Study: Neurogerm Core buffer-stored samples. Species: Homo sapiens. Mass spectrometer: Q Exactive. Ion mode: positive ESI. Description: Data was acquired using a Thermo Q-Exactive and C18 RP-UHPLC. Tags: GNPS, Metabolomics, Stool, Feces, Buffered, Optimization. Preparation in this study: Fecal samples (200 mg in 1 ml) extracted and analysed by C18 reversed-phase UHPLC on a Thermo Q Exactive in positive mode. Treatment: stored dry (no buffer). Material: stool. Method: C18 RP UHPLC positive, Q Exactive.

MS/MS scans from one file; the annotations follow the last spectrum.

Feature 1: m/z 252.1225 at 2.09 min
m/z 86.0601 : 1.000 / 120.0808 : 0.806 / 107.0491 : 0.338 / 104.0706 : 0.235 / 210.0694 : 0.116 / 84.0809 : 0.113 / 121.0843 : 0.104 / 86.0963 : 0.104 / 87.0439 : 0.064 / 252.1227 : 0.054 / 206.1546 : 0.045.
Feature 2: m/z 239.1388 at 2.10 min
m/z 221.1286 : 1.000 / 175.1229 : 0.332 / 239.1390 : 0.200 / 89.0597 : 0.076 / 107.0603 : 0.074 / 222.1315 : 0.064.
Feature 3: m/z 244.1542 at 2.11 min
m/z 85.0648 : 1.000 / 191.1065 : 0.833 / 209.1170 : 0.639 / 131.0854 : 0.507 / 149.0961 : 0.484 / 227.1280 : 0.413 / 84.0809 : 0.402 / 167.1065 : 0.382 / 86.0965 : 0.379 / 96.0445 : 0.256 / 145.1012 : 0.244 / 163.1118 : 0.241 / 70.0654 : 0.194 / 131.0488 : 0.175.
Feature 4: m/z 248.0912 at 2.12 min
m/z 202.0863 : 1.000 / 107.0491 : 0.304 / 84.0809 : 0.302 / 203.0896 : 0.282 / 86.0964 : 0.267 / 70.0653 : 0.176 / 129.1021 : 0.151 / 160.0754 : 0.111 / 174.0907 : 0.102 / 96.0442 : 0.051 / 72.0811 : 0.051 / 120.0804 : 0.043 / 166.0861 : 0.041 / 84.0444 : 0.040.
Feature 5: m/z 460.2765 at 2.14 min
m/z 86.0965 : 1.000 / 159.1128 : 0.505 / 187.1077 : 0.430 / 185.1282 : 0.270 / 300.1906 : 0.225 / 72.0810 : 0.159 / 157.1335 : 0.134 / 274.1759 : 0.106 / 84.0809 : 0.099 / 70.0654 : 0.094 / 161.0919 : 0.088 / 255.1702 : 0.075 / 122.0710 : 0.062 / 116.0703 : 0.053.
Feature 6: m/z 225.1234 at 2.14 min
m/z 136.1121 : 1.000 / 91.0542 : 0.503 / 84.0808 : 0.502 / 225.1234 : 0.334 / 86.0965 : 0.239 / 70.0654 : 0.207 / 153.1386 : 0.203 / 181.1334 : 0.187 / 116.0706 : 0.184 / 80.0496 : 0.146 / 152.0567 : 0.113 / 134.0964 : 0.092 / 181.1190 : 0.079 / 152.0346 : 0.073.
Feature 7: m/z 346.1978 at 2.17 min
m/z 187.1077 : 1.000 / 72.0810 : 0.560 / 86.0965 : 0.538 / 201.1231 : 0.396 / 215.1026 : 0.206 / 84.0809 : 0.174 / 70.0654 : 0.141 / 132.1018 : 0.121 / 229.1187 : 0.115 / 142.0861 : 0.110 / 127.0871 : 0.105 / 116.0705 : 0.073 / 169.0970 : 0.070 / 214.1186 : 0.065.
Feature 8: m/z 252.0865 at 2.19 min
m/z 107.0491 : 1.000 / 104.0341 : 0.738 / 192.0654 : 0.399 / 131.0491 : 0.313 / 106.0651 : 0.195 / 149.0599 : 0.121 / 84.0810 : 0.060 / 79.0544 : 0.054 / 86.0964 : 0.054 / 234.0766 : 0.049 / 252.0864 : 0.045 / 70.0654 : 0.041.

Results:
1 (252.1225): C13H18NO4+; most likely C13H17NO4 as [M+H]+. No structure assigned. Likely class: Carboxylic acids and derivatives.
Fragment ions: 84.0809 = C5H10N+; 86.0601 = C4H8NO+; 86.0963 = C5H12N+; 87.0439 = C4H7O2+; 104.0706 = C4H10NO2+; 107.0491 = C7H7O+; 120.0808 = C8H10N+; 252.1227 = precursor
Structure candidates for C13H17NO4 [M+H]+, most likely first: O=C(O)CCCNC(=O)CCc1ccc(O)cc1 (in silico) (0.21); something else (0.79)
2 (239.1388): C12H19N2O3+; most likely C12H18N2O3 as [M+H]+. No structure assigned. Likely class: Carboxylic acids and derivatives.
Fragment ions: 107.0603 = C6H7N2+; 175.1229 = C11H15N2+ loss of CH2O2 + H2O; 221.1286 = C12H17N2O2+ loss of H2O; 239.1390 = precursor
3 (244.1542): Ion formula C12H22NO4+; adduct and structure open.
Fragment ions: 85.0648 = C5H9O+; 131.0488 = C9H7O+; 131.0854 = C10H11+; 145.1012 = C11H13+ loss of CH9NO4; 149.0961 = C10H13O+ loss of C2H9NO3; 163.1118 = C11H15O+ loss of CH7NO3; 167.1065 = C10H15O2+ loss of C2H7NO2; 191.1065 = C12H15O2+ loss of 2 H2O + NH3; 209.1170 = C12H17O3+ loss of H2O + NH3; 227.1280 = C12H19O4+ loss of NH3
4 (248.0912): Best ion formula, uncertain: C13H14NO4+.
Fragment ions: 70.0653 = C4H8N+; 84.0444 = C4H6NO+; 84.0809 = C5H10N+; 96.0442 = C5H6NO+; 107.0491 = C7H7O+; 120.0804 = C8H10N+; 160.0754 = C10H10NO+ loss of C3H4O3; 166.0861 = C9H12NO2+ loss of C4H2O2; 174.0907 = C11H12NO+ loss of C2H2O3; 202.0863 = C12H12NO2+ loss of CH2O2
5 (460.2765): C20H38N5O7+; most likely C20H37N5O7 as [M+H]+. No structure assigned. Likely class: Carboxylic acids and derivatives.
Fragment ions: 70.0654 = C4H8N+; 72.0810 = C4H10N+; 84.0809 = C5H10N+; 86.0965 = C5H12N+; 116.0703 = C5H10NO2+; 122.0710 = C6H8N3+; 157.1335 = C8H17N2O+; 159.1128 = C7H15N2O2+; 161.0919 = C6H13N2O3+; 185.1282 = C9H17N2O2+; 187.1077 = C8H15N2O3+; 255.1702 = C13H23N2O3+; 274.1759 = C12H24N3O4+; 300.1906 = C14H26N3O4+
Structure candidates for C20H37N5O7 [M+H]+, most likely first: CCC(C)C(NC(=O)C(NC(=O)C(N)CO)C(C)C)C(=O)NC(C)C(=O)NC(C)C(=O)O (in silico) (0.11); something else (0.89)
6 (225.1234): C11H17N2O3+; most likely C11H16N2O3 as [M+H]+. No structure assigned.
Fragment ions: 70.0654 = C4H8N+; 80.0496 = C5H6N+; 84.0808 = C5H10N+; 86.0965 = C5H12N+; 91.0542 = C7H7+; 116.0706 = C5H10NO2+; 134.0964 = C9H12N+ loss of C2H5NO3; 136.1121 = C9H14N+ loss of C2H3NO3; 152.0346 = C7H6NO3+ loss of C4H11N; 153.1386 = C9H17N2+ loss of C2O3; 181.1334 = C10H17N2O+ loss of CO2; 225.1234 = precursor
7 (346.1978): C15H28N3O6+; most likely C15H27N3O6 as [M+H]+. No structure assigned. Likely class: Polypeptides.
Fragment ions: 70.0654 = C4H8N+; 72.0810 = C4H10N+; 84.0809 = C5H10N+; 86.0965 = C5H12N+; 116.0705 = C5H10NO2+; 127.0871 = C6H11N2O+; 132.1018 = C6H14NO2+; 142.0861 = C7H12NO2+; 169.0970 = C8H13N2O2+; 187.1077 = C8H15N2O3+; 201.1231 = C9H17N2O3+; 214.1186 = C9H16N3O3+; 215.1026 = C9H15N2O4+; 229.1187 = C10H17N2O4+
Structure candidates for C15H27N3O6 [M+H]+, most likely first: Val-Asp-Ile, CCC(C)C(NC(=O)C(CC(=O)O)NC(=O)C(N)C(C)C)C(=O)O (0.09); Val-Asp-Leu, CC(C)CC(NC(=O)C(CC(=O)O)NC(=O)C(N)C(C)C)C(=O)O (0.07); something else (0.84)
8 (252.0865): C12H14NO5+; most likely C12H13NO5 as [M+H]+. No structure assigned.
Fragment ions: 70.0654 = C4H8N+; 79.0544 = C6H7+; 84.0810 = C5H10N+; 104.0341 = C3H6NO3+; 106.0651 = C7H8N+; 107.0491 = C7H7O+; 131.0491 = C9H7O+; 149.0599 = C9H9O2+; 192.0654 = C10H10NO3+ loss of C2H4O2; 234.0766 = C12H12NO4+ loss of H2O; 252.0864 = precursor
Structure candidates for C12H13NO5 [M+H]+, most likely first: O=C(O)CC(=O)NC(CC(=O)O)c1ccccc1 (in silico) (0.21); something else (0.79)
